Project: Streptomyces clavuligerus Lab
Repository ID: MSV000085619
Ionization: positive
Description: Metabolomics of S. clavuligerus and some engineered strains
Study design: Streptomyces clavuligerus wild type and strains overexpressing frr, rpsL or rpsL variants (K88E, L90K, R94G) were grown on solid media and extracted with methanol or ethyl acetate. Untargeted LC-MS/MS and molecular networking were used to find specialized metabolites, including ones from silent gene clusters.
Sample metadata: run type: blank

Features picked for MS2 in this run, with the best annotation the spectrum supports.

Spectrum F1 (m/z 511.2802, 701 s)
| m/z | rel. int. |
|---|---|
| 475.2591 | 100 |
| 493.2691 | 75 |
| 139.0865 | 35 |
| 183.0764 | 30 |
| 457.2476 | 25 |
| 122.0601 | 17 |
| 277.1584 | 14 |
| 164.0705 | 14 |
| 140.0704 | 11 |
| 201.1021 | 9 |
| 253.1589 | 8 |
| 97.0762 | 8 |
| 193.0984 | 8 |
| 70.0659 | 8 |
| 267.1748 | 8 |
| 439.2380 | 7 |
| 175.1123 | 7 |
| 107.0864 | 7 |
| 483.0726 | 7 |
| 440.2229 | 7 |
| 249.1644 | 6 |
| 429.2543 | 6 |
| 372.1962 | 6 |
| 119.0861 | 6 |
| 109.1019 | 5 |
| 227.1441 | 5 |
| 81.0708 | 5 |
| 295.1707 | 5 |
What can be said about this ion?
Ion formula C29H39N2O6+; adduct and structure open. Estimated probability 1.00.

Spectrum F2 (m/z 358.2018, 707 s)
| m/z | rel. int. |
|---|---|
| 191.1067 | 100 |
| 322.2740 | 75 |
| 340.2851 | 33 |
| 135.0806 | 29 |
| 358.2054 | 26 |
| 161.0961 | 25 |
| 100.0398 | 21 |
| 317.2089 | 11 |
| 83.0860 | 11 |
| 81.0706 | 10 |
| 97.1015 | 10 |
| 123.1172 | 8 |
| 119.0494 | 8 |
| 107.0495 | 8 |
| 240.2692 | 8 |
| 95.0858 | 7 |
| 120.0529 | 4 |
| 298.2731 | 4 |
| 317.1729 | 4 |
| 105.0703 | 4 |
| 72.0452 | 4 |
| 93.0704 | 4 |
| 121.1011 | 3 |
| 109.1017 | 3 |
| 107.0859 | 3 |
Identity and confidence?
Ion formula C21H28NO4+; adduct and structure open. Estimated probability 0.98.

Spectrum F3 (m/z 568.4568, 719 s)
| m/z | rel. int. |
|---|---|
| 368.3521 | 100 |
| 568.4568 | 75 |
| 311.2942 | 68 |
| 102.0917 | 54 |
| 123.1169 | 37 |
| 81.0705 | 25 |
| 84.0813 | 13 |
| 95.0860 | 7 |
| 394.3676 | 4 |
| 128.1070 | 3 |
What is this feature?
Ion formula C33H62NO6+; adduct and structure open. Class: Fatty Acyls. Estimated probability 0.99.

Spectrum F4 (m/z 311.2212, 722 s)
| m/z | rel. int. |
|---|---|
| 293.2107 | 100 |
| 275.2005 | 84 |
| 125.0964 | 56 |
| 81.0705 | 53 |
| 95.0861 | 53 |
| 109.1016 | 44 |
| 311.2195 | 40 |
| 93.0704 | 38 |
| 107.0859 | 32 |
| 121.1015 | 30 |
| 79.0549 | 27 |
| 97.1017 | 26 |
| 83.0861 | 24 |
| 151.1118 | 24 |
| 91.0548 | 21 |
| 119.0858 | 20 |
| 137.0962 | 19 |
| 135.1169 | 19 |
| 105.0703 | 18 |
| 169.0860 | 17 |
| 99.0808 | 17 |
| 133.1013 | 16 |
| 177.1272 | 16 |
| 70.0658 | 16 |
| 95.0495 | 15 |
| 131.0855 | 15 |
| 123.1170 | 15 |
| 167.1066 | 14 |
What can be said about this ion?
Precursor ion composition C18H31O4+; no structure assigned.

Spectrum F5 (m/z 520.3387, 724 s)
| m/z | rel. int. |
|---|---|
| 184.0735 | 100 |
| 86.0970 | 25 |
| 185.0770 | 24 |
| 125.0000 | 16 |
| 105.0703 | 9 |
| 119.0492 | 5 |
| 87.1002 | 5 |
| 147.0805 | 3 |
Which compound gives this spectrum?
Lipid: LPC 18:2 (C26H50NO7P, [M+H]+). Double-bond position and branching are not determined.

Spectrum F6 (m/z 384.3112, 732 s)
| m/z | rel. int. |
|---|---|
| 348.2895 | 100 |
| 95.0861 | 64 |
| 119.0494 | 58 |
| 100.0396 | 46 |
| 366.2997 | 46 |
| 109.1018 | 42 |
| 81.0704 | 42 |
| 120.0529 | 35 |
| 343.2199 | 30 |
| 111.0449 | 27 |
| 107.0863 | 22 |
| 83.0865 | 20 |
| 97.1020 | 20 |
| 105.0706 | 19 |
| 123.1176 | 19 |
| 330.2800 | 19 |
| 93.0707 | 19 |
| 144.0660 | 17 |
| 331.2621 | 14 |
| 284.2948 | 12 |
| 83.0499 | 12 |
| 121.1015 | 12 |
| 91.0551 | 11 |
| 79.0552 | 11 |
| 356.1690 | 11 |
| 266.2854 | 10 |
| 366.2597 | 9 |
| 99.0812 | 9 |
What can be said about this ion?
Ion formula C22H42NO4+; adduct and structure open. Class: Fatty Acyls. Estimated probability 0.99.

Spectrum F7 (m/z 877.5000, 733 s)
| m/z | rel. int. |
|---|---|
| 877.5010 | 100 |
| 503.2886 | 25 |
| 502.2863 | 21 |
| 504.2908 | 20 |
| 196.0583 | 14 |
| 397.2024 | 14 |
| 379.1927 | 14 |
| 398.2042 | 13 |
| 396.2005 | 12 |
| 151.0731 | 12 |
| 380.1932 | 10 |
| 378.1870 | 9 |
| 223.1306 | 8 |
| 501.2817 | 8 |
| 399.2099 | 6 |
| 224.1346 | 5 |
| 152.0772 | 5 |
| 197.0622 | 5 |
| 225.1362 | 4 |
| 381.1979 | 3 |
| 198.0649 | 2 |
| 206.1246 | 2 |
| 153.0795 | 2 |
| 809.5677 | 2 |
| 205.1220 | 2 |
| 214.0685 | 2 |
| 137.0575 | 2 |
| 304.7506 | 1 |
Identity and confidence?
Unassigned.

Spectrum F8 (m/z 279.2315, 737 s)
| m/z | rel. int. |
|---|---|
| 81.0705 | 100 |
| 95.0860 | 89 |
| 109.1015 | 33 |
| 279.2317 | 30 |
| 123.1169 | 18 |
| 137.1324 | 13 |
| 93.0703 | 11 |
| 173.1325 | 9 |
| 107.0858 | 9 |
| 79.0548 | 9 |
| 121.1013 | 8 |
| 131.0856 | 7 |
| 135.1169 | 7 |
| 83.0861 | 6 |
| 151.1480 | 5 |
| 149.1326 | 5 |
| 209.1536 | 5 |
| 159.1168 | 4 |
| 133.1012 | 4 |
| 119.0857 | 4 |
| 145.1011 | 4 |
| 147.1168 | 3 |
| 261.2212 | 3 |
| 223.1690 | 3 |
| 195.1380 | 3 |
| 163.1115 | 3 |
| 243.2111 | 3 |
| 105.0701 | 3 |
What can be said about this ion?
C18H30O2, seen as [M+H]+: FA 18:3.
